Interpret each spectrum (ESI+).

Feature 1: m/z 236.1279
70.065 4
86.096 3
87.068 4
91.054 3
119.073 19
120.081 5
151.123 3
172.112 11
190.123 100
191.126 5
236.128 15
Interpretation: Likely formula C13H17NO3 ([M+H]+, ion C13H18NO3+). Likely class: Carboxylic acids and derivatives. Retention 0.7 min.
Ranked candidates for C13H17NO3 [M+H]+: CC(=O)C(C)NC(Cc1ccccc1)C(=O)O (in silico), p=0.19; something else, p=0.81
Annotated peaks: 70.065 C4H8N+ (loss of C9H10O3); 119.073 C8H9N+•; 120.081 C8H10N+ (loss of C5H8O3); 172.112 C12H14N+ (loss of CH2O2 + H2O); 190.123 C12H16NO+ (loss of CH2O2); 236.128 C13H18NO3+ (precursor)

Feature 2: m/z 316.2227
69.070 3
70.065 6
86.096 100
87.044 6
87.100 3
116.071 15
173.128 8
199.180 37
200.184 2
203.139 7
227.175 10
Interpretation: Likely formula C15H29N3O4 ([M+H]+, ion C15H30N3O4+). Retention 1.0 min.
Annotated peaks: 70.065 C4H8N+; 86.096 C5H12N+; 87.044 C4H7O2+; 116.071 C5H10NO2+; 173.128 C8H17N2O2+ (loss of C7H13NO2); 199.180 C11H23N2O+ (loss of C4H7NO3); 203.139 C9H19N2O3+ (loss of C6H11NO); 227.175 C12H23N2O2+ (loss of C3H7NO2)

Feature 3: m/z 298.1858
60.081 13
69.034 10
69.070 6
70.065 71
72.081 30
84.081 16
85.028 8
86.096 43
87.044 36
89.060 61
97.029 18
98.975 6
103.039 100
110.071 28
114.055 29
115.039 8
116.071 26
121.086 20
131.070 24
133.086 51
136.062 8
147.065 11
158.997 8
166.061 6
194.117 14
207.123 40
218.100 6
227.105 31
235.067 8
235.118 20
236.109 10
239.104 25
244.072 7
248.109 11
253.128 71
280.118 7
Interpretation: Ion formula C12H28NO7+; adduct and structure open. Retention 0.9 min.
Annotated peaks: 69.034 C4H5O+; 69.070 C5H9+; 85.028 C4H5O2+; 87.044 C4H7O2+; 89.060 C4H9O2+; 97.029 C5H5O2+; 103.039 C4H7O3+ (loss of C8H21NO4); 115.039 C5H7O3+ (loss of C7H21NO4); 121.086 C5H13O3+ (loss of C7H15NO4); 131.070 C6H11O3+ (loss of C6H17NO4); 133.086 C6H13O3+ (loss of C6H15NO4); 147.065 C6H11O4+ (loss of C6H17NO3); 194.117 C11H16NO2+ (loss of CH12O5); 207.123 C9H19O5+ (loss of C3H9NO2); 235.118 C10H19O6+ (loss of C2H9NO); 253.128 C10H21O7+ (loss of C2H7N)

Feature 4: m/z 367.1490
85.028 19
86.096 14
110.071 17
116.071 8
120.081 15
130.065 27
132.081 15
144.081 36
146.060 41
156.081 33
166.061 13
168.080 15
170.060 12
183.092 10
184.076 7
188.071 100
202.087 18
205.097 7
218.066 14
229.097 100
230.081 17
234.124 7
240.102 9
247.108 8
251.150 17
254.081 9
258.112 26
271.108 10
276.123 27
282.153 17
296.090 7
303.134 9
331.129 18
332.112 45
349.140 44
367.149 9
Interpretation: Tentative: 1-beta-D-Glucopyranosyl-L-tryptophan (C17H22N2O7, [M+H]+), NC(Cc1cn(C2OC(CO)C(O)C(O)C2O)c2ccccc12)C(=O)O, or a close isomer. Compound class: Nucleosides, nucleotides, and analogues / Nucleoside and nucleotide analogues. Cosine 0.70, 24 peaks. Retention 0.7 min.
Annotated peaks: 85.028 C4H5O2+; 130.065 C9H8N+; 132.081 C9H10N+; 144.081 C10H10N+; 146.060 C9H8NO+; 156.081 C11H10N+; 168.080 C12H10N+ (loss of C5H13NO7); 170.060 C11H8NO+ (loss of C6H15NO6); 183.092 C12H11N2+ (loss of C5H12O7); 184.076 C12H10NO+ (loss of C5H13NO6); 188.071 C11H10NO2+ (loss of C6H13NO5); 202.087 C12H12NO2+ (loss of C5H11NO5); 218.066 C8H12NO6+ (loss of C9H11NO); 229.097 C13H13N2O2+ (loss of C4H10O5); 230.081 C13H12NO3+ (loss of C4H11NO4); 240.102 C15H14NO2+ (loss of C2H9NO5); 258.112 C15H16NO3+ (loss of C2H7NO4); 276.123 C15H18NO4+ (loss of C2H5NO3); 303.134 C16H19N2O4+ (loss of CH2O2 + H2O); 332.112 C17H18NO6+ (loss of H2O + NH3); 367.149 C17H23N2O7+ (precursor)

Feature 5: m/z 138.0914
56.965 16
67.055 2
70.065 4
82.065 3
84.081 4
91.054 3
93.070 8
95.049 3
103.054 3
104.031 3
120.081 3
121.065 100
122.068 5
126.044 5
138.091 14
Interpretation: Ion formula C8H12NO+; adduct and structure open. Retention 1.0 min.
Annotated peaks: 93.070 C7H9+ (loss of CH3NO); 121.065 C8H9O+ (loss of NH3); 138.091 C8H12NO+ (precursor)

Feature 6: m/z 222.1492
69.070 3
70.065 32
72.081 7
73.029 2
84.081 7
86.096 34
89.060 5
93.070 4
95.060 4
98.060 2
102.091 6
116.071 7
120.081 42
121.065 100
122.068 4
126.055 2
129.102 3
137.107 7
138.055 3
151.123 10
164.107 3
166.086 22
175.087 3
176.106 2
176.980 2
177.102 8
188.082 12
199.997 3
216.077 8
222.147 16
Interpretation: Ion formula C13H20NO2+; adduct and structure open. Retention 0.8 min.
Annotated peaks: 70.065 C4H8N+ (loss of C9H12O2); 72.081 C4H10N+ (loss of C9H10O2); 84.081 C5H10N+ (loss of C8H10O2); 86.096 C5H12N+ (loss of C8H8O2); 102.091 C5H12NO+ (loss of C8H8O); 116.071 C5H10NO2+ (loss of C8H10); 120.081 C8H10N+ (loss of C5H10O2); 121.065 C8H9O+ (loss of C5H11NO); 166.086 C9H12NO2+ (loss of C4H8); 222.147 C13H20NO2+ (precursor)

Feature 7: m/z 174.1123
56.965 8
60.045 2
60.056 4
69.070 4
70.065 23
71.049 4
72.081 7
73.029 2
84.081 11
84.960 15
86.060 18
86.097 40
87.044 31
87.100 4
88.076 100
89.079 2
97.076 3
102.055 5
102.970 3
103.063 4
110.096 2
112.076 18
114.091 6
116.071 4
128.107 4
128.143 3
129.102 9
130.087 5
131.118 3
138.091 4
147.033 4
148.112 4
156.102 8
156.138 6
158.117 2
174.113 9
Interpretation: Likely formula C8H15NO3 ([M+H]+, ion C8H16NO3+). Retention 0.7 min.
Annotated peaks: 69.070 C5H9+ (loss of C3H7NO3); 70.065 C4H8N+ (loss of C4H8O3); 71.049 C4H7O+ (loss of C4H9NO2); 72.081 C4H10N+ (loss of C4H6O3); 84.081 C5H10N+ (loss of C3H6O3); 86.060 C4H8NO+ (loss of C4H8O2); 86.097 C5H12N+ (loss of C3H4O3); 87.044 C4H7O2+ (loss of C4H9NO); 88.076 C4H10NO+ (loss of C4H6O2); 102.055 C4H8NO2+ (loss of C4H8O); 112.076 C6H10NO+ (loss of C2H6O2); 114.091 C6H12NO+ (loss of C2H4O2); 128.107 C7H14NO+ (loss of CH2O2); 130.087 C6H12NO2+ (loss of C2H4O); 138.091 C8H12NO+ (loss of 2 H2O); 156.102 C8H14NO2+ (loss of H2O); 174.113 C8H16NO3+ (precursor)

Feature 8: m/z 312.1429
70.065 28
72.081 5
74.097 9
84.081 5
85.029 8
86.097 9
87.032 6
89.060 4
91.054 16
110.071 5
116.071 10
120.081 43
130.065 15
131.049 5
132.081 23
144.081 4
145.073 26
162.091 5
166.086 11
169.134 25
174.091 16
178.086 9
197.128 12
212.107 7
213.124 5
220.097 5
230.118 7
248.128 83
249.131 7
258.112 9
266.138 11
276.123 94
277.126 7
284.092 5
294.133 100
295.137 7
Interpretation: Likely formula C15H21NO6 ([M+H]+, ion C15H22NO6+). Retention 0.7 min.
Ranked candidates for C15H21NO6 [M+H]+: CC1OC(O)(CNC(Cc2ccccc2)C(=O)O)C(O)C1O (in silico), p=0.13; something else, p=0.87
Annotated peaks: 70.065 C4H8N+; 72.081 C4H10N+; 74.097 C4H12N+; 84.081 C5H10N+; 85.029 C4H5O2+; 86.097 C5H12N+; 89.060 C4H9O2+; 91.054 C7H7+; 116.071 C5H10NO2+ (loss of C10H12O4); 120.081 C8H10N+ (loss of C7H12O6); 130.065 C9H8N+ (loss of C6H14O6); 131.049 C9H7O+ (loss of C6H15NO5); 132.081 C9H10N+ (loss of C6H12O6); 144.081 C10H10N+ (loss of C5H12O6); 162.091 C10H12NO+ (loss of C5H10O5); 166.086 C9H12NO2+ (loss of C6H10O4); 174.091 C11H12NO+ (loss of C4H10O5); 178.086 C10H12NO2+ (loss of C5H10O4); 212.107 C14H14NO+ (loss of CH8O5); 220.097 C12H14NO3+ (loss of C3H8O3); 230.118 C14H16NO2+ (loss of CH6O4); 248.128 C14H18NO3+ (loss of CH2O2 + H2O); 258.112 C15H16NO3+ (loss of 3 H2O); 266.138 C14H20NO4+ (loss of CH2O2); 276.123 C15H18NO4+ (loss of 2 H2O); 294.133 C15H20NO5+ (loss of H2O)

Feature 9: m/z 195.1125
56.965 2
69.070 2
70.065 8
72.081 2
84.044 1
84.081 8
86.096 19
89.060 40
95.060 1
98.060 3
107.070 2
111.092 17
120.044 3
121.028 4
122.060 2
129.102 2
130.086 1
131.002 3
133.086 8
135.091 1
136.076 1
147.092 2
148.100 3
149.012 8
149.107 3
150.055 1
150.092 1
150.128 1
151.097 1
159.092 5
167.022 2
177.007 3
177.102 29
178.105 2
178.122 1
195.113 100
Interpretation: Ion formula C10H15N2O2+; adduct and structure open. Retention 0.7 min.
Annotated peaks: 69.070 C5H9+ (loss of C5H6N2O2); 70.065 C4H8N+ (loss of C6H7NO2); 72.081 C4H10N+ (loss of C6H5NO2); 84.081 C5H10N+ (loss of C5H5NO2); 86.096 C5H12N+ (loss of C5H3NO2); 98.060 C5H8NO+ (loss of C5H7NO); 111.092 C6H11N2+ (loss of C4H4O2); 120.044 C7H6NO+ (loss of C3H9NO); 121.028 C7H5O2+ (loss of C3H10N2); 122.060 C7H8NO+ (loss of C3H7NO); 129.102 C6H13N2O+ (loss of C4H2O); 147.092 C9H11N2+ (loss of CH4O2); 149.107 C9H13N2+ (loss of CH2O2); 159.092 C10H11N2+ (loss of 2 H2O); 177.102 C10H13N2O+ (loss of H2O); 195.113 C10H15N2O2+ (precursor)

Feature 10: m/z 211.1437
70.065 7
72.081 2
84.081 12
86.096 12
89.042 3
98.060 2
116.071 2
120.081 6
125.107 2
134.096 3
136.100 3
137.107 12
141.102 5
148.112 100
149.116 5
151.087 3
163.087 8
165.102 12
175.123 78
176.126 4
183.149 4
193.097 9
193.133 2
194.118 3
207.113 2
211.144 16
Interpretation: Ion formula C11H19N2O2+; adduct and structure open. Retention 0.7 min.
Annotated peaks: 70.065 C4H8N+ (loss of C7H11NO2); 84.081 C5H10N+ (loss of C6H9NO2); 86.096 C5H12N+ (loss of C6H7NO2); 120.081 C8H10N+ (loss of C3H9NO2); 137.107 C8H13N2+ (loss of C3H6O2); 141.102 C7H13N2O+ (loss of C4H6O); 148.112 C10H14N+ (loss of CH5NO2); 163.087 C9H11N2O+ (loss of C2H8O); 165.102 C9H13N2O+ (loss of C2H6O); 175.123 C11H15N2+ (loss of 2 H2O); 211.144 C11H19N2O2+ (precursor)

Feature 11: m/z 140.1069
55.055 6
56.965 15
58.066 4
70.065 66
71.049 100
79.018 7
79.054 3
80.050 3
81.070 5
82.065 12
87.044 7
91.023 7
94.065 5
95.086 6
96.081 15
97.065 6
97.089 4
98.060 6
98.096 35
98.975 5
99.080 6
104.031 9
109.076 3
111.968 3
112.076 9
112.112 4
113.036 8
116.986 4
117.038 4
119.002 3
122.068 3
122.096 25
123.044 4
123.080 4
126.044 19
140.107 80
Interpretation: Ion formula C8H14NO+; adduct and structure open. Retention 0.7 min.
Annotated peaks: 55.055 C4H7+ (loss of C4H7NO); 70.065 C4H8N+ (loss of C4H6O); 71.049 C4H7O+ (loss of C4H7N); 81.070 C6H9+ (loss of C2H5NO); 82.065 C5H8N+ (loss of C3H6O); 94.065 C6H8N+ (loss of C2H6O); 95.086 C7H11+ (loss of CH3NO); 96.081 C6H10N+ (loss of C2H4O); 97.065 C6H9O+ (loss of C2H5N); 98.060 C5H8NO+ (loss of C3H6); 98.096 C6H12N+ (loss of C2H2O); 99.080 C6H11O+ (loss of C2H3N); 112.076 C6H10NO+ (loss of C2H4); 112.112 C7H14N+ (loss of CO); 122.096 C8H12N+ (loss of H2O); 140.107 C8H14NO+ (precursor)

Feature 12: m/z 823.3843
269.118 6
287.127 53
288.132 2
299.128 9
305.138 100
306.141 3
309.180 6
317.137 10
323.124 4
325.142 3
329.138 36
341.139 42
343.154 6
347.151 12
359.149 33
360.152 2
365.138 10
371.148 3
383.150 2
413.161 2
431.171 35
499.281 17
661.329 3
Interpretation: Not annotated. Retention 1.0 min.

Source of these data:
Organism or sample type: Homo sapiens
Acquired on: Q Exactive
Study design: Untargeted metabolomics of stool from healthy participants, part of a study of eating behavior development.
Sample: method: C18 RP-UHPLC, Q Exactive, positive mode; extract: ethanol-water (9:1); clinical group: healthy; material: stool
Title: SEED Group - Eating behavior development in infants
